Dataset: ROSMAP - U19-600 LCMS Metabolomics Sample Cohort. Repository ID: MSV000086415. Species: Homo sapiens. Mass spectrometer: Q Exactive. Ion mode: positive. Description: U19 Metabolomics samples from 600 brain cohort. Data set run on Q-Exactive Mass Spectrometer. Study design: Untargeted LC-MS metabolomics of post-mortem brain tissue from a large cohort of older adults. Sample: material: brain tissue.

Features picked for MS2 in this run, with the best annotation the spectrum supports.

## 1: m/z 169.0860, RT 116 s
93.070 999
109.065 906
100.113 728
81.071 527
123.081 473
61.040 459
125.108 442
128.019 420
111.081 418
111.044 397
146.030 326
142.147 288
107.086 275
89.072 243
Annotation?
The ion is C9H13O3+. (p = 0.99).
Candidates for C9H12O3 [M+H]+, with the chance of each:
- CC12CCC(=O)C1CC(=O)OC2: 15%
- methylhexahydrophthalic anhydride, CC12CCCCC1C(=O)OC2=O: 9%
- Salinilactone E, CC(C)C(=O)C12CC1COC2=O: 5%
- 6-ethyl-4-methoxy-5-methylpyran-2-one, CCc1oc(=O)cc(OC)c1C: 5%
- 3-acetyl-4-ethenyl-5-methyloxolan-2-one, C=CC1C(C)OC(=O)C1C(C)=O: 4%
- none of these: 62%
Annotated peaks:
- 81.071 = C6H9+ (loss of C3H4O3)
- 93.070 = C7H9+ (loss of C2H4O3)
- 107.086 = C8H11+ (loss of CH2O3)
- 109.065 = C7H9O+ (loss of C2H4O2)
- 111.044 = C6H7O2+ (loss of C3H6O)
- 111.081 = C7H11O+ (loss of C2H2O2)
- 123.081 = C8H11O+ (loss of CH2O2)

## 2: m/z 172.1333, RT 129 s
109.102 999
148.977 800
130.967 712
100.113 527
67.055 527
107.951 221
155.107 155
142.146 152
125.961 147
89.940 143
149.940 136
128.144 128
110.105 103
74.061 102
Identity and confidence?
The ion is C9H18NO2+. (p = 0.99).
Annotated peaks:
- 67.055 = C5H7+
- 109.102 = C8H13+ (loss of CH5NO2)
- 155.107 = C9H15O2+ (loss of NH3)

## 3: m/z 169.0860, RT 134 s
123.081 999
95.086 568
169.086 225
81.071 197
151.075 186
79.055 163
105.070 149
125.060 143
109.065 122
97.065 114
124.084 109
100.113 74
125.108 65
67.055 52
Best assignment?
The ion is C9H13O3+. (p = 1.00).
Annotated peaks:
- 67.055 = C5H7+
- 79.055 = C6H7+ (loss of C3H6O3)
- 81.071 = C6H9+ (loss of C3H4O3)
- 95.086 = C7H11+ (loss of C2H2O3)
- 97.065 = C6H9O+ (loss of C3H4O2)
- 105.070 = C8H9+ (loss of CH2O2 + H2O)
- 109.065 = C7H9O+ (loss of C2H4O2)
- 123.081 = C8H11O+ (loss of CH2O2)
- 125.060 = C7H9O2+ (loss of C2H4O)
- 151.075 = C9H11O2+ (loss of H2O)
- 169.086 = precursor

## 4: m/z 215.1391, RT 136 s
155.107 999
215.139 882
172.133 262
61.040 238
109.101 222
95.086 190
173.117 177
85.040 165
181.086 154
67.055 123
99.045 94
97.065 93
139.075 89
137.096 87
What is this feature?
Likely formula C10H18N2O3 ([M+H]+, ion C10H19N2O3+). (p = 0.89).
Annotated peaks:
- 67.055 = C5H7+
- 85.040 = C3H5N2O+
- 95.086 = C7H11+
- 97.065 = C6H9O+
- 99.045 = C5H7O2+
- 109.101 = C8H13+
- 137.096 = C9H13O+ (loss of CH6N2O2)
- 139.075 = C8H11O2+ (loss of C2H8N2O)
- 155.107 = C9H15O2+ (loss of CH4N2O)
- 172.133 = C9H18NO2+ (loss of HNCO)
- 173.117 = C9H17O3+ (loss of CH2N2)
- 215.139 = precursor

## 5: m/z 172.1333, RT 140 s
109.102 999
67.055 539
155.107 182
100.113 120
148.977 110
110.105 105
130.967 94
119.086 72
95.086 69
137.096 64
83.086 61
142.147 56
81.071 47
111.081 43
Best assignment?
Likely formula C9H14O2 ([M+NH4]+, ion C9H18NO2+). (p = 0.90).
Annotated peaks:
- 67.055 = C5H7+
- 81.071 = C6H9+ (loss of C3H9NO2)
- 83.086 = C6H11+ (loss of C3H7NO2)
- 95.086 = C7H11+ (loss of C2H7NO2)
- 109.102 = C8H13+ (loss of CH5NO2)
- 111.081 = C7H11O+ (loss of C2H7NO)
- 119.086 = C9H11+ (loss of 2 H2O + NH3)
- 137.096 = C9H13O+ (loss of H2O + NH3)
- 155.107 = C9H15O2+ (loss of NH3)

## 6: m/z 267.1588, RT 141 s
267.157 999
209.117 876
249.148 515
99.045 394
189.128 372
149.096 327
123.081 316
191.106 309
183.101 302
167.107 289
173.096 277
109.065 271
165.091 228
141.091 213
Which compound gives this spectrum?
No confident match or formula.

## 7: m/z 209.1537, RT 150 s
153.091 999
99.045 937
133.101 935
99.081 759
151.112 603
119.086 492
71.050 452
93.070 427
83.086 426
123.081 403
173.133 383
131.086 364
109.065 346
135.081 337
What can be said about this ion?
Likely formula C13H20O2 ([M+H]+, ion C13H21O2+). (p = 0.78).
Candidates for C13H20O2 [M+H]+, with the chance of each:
- CC(=O)C=CC12OC1(C)CCCC2(C)C: 22%
- 3,5,5-trimethyl-4-(3-oxobutyl)cyclohex-2-en-1-one, CC(=O)CCC1C(C)=CC(=O)CC1(C)C: 9%
- none of these: 69%
Annotated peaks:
- 71.050 = C4H7O+
- 83.086 = C6H11+
- 93.070 = C7H9+
- 99.045 = C5H7O2+
- 99.081 = C6H11O+
- 109.065 = C7H9O+
- 119.086 = C9H11+ (loss of C4H10O2)
- 123.081 = C8H11O+ (loss of C5H10O)
- 131.086 = C10H11+ (loss of C3H10O2)
- 133.101 = C10H13+ (loss of C3H8O2)
- 135.081 = C9H11O+ (loss of C4H10O)
- 151.112 = C10H15O+ (loss of C3H6O)
- 153.091 = C9H13O2+ (loss of C4H8)
- 173.133 = C13H17+ (loss of 2 H2O)

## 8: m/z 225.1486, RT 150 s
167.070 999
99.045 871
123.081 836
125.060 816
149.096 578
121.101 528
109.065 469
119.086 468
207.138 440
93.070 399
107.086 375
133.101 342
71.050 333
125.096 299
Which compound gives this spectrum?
The ion is C13H21O3+. (p = 1.00).
Annotated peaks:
- 71.050 = C4H7O+
- 93.070 = C7H9+
- 99.045 = C5H7O2+
- 107.086 = C8H11+
- 109.065 = C7H9O+
- 119.086 = C9H11+
- 121.101 = C9H13+
- 123.081 = C8H11O+
- 125.060 = C7H9O2+
- 125.096 = C8H13O+
- 133.101 = C10H13+ (loss of C3H8O3)
- 149.096 = C10H13O+ (loss of C3H8O2)
- 167.070 = C9H11O3+ (loss of C4H10)
- 207.138 = C13H19O2+ (loss of H2O)

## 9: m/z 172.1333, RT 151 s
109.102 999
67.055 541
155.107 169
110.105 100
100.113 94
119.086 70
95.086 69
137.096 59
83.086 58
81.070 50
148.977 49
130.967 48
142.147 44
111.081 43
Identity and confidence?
Likely formula C9H14O2 ([M+NH4]+, ion C9H18NO2+). (p = 0.95).
Annotated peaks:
- 67.055 = C5H7+
- 81.070 = C6H9+ (loss of C3H9NO2)
- 83.086 = C6H11+ (loss of C3H7NO2)
- 95.086 = C7H11+ (loss of C2H7NO2)
- 109.102 = C8H13+ (loss of CH5NO2)
- 111.081 = C7H11O+ (loss of C2H7NO)
- 119.086 = C9H11+ (loss of 2 H2O + NH3)
- 137.096 = C9H13O+ (loss of H2O + NH3)
- 155.107 = C9H15O2+ (loss of NH3)

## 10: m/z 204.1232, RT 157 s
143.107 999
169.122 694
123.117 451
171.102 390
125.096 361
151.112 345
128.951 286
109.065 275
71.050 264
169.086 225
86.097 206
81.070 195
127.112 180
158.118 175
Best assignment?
The ion is C9H18NO4+. (p = 0.98).
Annotated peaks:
- 71.050 = C4H7O+
- 81.070 = C6H9+
- 86.097 = C5H12N+
- 109.065 = C7H9O+ (loss of C2H9NO3)
- 125.096 = C8H13O+ (loss of CH5NO3)
- 127.112 = C8H15O+ (loss of CH3NO3)
- 143.107 = C8H15O2+ (loss of CH3NO2)
- 158.118 = C8H16NO2+ (loss of CH2O2)
- 169.086 = C9H13O3+ (loss of H2O + NH3)

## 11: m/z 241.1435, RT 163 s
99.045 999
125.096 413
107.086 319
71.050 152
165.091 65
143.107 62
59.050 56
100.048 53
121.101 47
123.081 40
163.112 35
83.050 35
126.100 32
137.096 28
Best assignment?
Likely formula C13H20O4 ([M+H]+, ion C13H21O4+). (p = 0.86).
Candidates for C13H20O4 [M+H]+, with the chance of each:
- 6,6-dimethylundecane-2,5,7,10-tetrone, CC(=O)CCC(=O)C(C)(C)C(=O)CCC(C)=O (in silico): 13%
- tridecane-2,5,9,12-tetrone, CC(=O)CCC(=O)CCCC(=O)CCC(C)=O: 8%
- CC12CCC3(OO1)C(C)(C)CCC(=O)C3(C)O2: 3%
- none of these: 76%
Annotated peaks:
- 59.050 = C3H7O+
- 71.050 = C4H7O+
- 99.045 = C5H7O2+
- 107.086 = C8H11+
- 121.101 = C9H13+
- 125.096 = C8H13O+
- 143.107 = C8H15O2+ (loss of C5H6O2)
- 165.091 = C10H13O2+ (loss of C3H8O2)

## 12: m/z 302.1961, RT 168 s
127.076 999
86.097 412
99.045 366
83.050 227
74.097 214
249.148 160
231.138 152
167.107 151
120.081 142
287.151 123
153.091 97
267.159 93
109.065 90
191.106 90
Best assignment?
The ion is C15H28NO5+. (p = 0.99).
Annotated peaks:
- 83.050 = C5H7O+
- 99.045 = C5H7O2+
- 109.065 = C7H9O+
- 127.076 = C7H11O2+
- 153.091 = C9H13O2+
- 167.107 = C10H15O2+
- 191.106 = C12H15O2+
- 231.138 = C15H19O2+ (loss of H9NO3)
- 249.148 = C15H21O3+ (loss of 2 H2O + NH3)
- 267.159 = C15H23O4+ (loss of H2O + NH3)
